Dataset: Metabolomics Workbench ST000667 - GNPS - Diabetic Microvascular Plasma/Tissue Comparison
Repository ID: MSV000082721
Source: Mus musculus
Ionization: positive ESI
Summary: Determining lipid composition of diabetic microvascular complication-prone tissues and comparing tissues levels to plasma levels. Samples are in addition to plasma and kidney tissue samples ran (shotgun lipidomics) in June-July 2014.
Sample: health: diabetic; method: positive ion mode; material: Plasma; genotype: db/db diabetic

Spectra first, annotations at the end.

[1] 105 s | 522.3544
522.3544; 100 <C26H53NO7P+ (precursor)> | 184.0730; 60 <C5H15NO4P+>
504.3450; 41 <C26H51NO6P+ (H2O lost)> | 104.1076; 18 <C5H14NO+>
339.2892; 7 <C21H39O3+> | 124.9996; 6 <C2H6O4P+>
86.0975; 5 <C5H12N+> | 520.6834; 4
258.1100; 3 <C8H21NO6P+> | 445.2704; 3 <C23H42O6P+ (C3H11NO lost)>
[2] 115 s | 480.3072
480.3091; 100 <C23H47NO7P+ (precursor)> | 339.2887; 72 <C21H39O3+>
462.2967; 22 <C23H45NO6P+ (H2O lost)> | 308.2932; 6
419.2602; 4 | 104.1076; 4
184.0737; 3 | 240.1000; 2
181.0249; 2 | 265.2527; 2
[3] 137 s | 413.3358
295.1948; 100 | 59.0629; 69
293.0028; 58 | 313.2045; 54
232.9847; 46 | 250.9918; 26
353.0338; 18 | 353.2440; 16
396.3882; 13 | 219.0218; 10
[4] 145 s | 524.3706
524.3698; 100 <C26H55NO7P+ (precursor)> | 506.3598; 73 <C26H53NO6P+ (H2O lost)>
184.0733; 61 <C5H15NO4P+> | 104.1078; 21 <C5H14NO+>
341.3056; 15 <C21H41O3+> | 125.0001; 10 <C2H6O4P+>
522.6938; 8 | 258.1104; 7 <C8H21NO6P+>
447.2873; 6 <C23H44O6P+ (C3H11NO lost)> | 86.0979; 6
[5] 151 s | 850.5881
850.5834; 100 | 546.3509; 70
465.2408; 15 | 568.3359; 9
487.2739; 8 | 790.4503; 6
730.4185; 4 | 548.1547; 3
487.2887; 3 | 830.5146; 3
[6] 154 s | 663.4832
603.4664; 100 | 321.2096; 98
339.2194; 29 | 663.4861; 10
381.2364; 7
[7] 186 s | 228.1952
228.1956; 100 <C13H26NO2+ (precursor)> | 95.0865; 60 <C7H11+>
175.1479; 47 <C13H19+ (2 H2O + NH3 lost)> | 67.0569; 39
193.1572; 35 | 81.0715; 33
109.1015; 32 <C8H13+> | 55.0574; 26
211.1688; 24 <C13H23O2+ (NH3 lost)> | 83.0860; 17 <C6H11+>
[8] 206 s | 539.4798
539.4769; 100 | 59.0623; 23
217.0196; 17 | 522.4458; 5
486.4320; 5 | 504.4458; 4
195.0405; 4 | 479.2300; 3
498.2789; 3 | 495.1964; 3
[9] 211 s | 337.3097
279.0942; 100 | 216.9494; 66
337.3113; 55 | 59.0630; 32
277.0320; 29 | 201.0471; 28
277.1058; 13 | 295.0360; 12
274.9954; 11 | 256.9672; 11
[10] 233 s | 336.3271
336.3284; 100 <C22H42NO+ (precursor)> | 319.3017; 69 <C22H39O+ (NH3 lost)>
301.2895; 22 <C22H37+ (H2O + NH3 lost)> | 95.0862; 9 <C7H11+>
81.0704; 7 <C6H9+> | 69.0719; 7
55.0573; 6 | 83.0861; 5 <C6H11+>
135.1168; 5 <C10H15+> | 109.1013; 5 <C8H13+>
[11] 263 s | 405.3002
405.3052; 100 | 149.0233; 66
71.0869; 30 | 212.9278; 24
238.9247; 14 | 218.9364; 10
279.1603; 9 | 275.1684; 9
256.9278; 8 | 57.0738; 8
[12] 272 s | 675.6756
338.3424; 100 <C22H44NO+> | 675.6765; 18 <C44H87N2O2+ (precursor)>
321.3167; 18 <C22H41O+> | 303.3057; 9 <C22H39+>

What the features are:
1 (522.3544): [M+H]+ of LPC 18:1, C26H52NO7P (rule-based lipid annotation).
2 (480.3072): LPE 18:1, C23H46NO7P, [M+H]+; lysophosphatidylethanolamine by its class-specific fragments. The chain is known only by its carbons and double bonds.
3 (413.3358): No confident match or formula.
4 (524.3706): Level 3: LPC 18:0 | C26H54NO7P | [M+H]+.
5 (850.5881): No annotation.
6 (663.4832): Not annotated.
7 (228.1952): Ion formula C13H26NO2+; adduct and structure open. Likely class: Fatty Acyls.
8 (539.4798): Not annotated.
9 (337.3097): Unassigned.
10 (336.3271): Ion formula C22H42NO+; adduct and structure open. Estimated probability 0.99.
11 (405.3002): No annotation.
12 (675.6756): Ion formula C44H87N2O2+; adduct and structure open. Likely class: Fatty Acyls. Estimated probability 0.98.
